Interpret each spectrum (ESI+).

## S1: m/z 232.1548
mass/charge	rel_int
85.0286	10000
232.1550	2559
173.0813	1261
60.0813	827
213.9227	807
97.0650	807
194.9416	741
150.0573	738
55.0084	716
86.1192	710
Level 3: CAR 4:0 | C11H21NO4 | [M+H]+. RT 0.6 min.
Peaks: m/z 60.0813 C3H10N+ | m/z 85.0286 C4H5O2+ | m/z 97.0650 C6H9O+ | m/z 173.0813 C8H13O4+ loss of C3H9N | m/z 232.1550 C11H22NO4+ precursor

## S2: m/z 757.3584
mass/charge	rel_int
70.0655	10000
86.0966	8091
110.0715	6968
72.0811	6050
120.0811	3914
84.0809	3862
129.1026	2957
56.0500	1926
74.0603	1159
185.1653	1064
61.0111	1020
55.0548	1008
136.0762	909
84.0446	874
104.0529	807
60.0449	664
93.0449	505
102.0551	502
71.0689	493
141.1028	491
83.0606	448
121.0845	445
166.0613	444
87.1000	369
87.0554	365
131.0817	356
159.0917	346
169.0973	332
The ion is best explained as C31H57N4O15S+. RT 3.9 min.
Peaks: m/z 55.0548 C4H7+ | m/z 56.0500 C3H6N+ | m/z 60.0449 C2H6NO+ | m/z 61.0111 C2H5S+ | m/z 70.0655 C4H8N+ | m/z 72.0811 C4H10N+ | m/z 74.0603 C3H8NO+ | m/z 83.0606 C4H7N2+ | m/z 84.0446 C4H6NO+ | m/z 84.0809 C5H10N+ | m/z 86.0966 C5H12N+ | m/z 93.0449 C5H5N2+ | m/z 102.0551 C4H8NO2+ | m/z 104.0529 C4H10NS+ | m/z 110.0715 C5H8N3+ | m/z 120.0811 C8H10N+ | m/z 129.1026 C6H13N2O+ | m/z 136.0762 C8H10NO+ | m/z 141.1028 C7H13N2O+ | m/z 166.0613 C7H8N3O2+ | m/z 185.1653 C10H21N2O+

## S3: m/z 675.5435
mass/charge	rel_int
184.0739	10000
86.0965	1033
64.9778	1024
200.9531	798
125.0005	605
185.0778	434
Level 3: SM 32:1;O2 | C37H75N2O6P | [M+H]+. RT 5.8 min.
Peaks: m/z 86.0965 C5H12N+ | m/z 125.0005 C2H6O4P+ | m/z 184.0739 C5H15NO4P+

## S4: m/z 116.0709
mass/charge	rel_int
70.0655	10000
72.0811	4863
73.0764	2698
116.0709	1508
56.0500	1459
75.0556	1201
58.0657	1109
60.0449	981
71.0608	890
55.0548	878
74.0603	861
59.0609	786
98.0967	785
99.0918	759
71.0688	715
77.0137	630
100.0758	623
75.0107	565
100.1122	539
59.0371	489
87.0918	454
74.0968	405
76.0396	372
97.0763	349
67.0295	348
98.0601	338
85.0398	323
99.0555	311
Composition C5H10NO2+; not identified further. May be an in-source fragment. Confidence 1.00. RT 7.5 min.
Peaks: m/z 55.0548 C4H7+ loss of CH3NO2 | m/z 56.0500 C3H6N+ loss of C2H4O2 | m/z 58.0657 C3H8N+ loss of C2H2O2 | m/z 60.0449 C2H6NO+ loss of C3H4O | m/z 70.0655 C4H8N+ loss of CH2O2 | m/z 72.0811 C4H10N+ loss of CO2 | m/z 74.0603 C3H8NO+ loss of C2H2O | m/z 116.0709 C5H10NO2+ precursor

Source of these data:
Organism or sample type: Homo sapiens
Mass spectrometer: Q Exactive
Study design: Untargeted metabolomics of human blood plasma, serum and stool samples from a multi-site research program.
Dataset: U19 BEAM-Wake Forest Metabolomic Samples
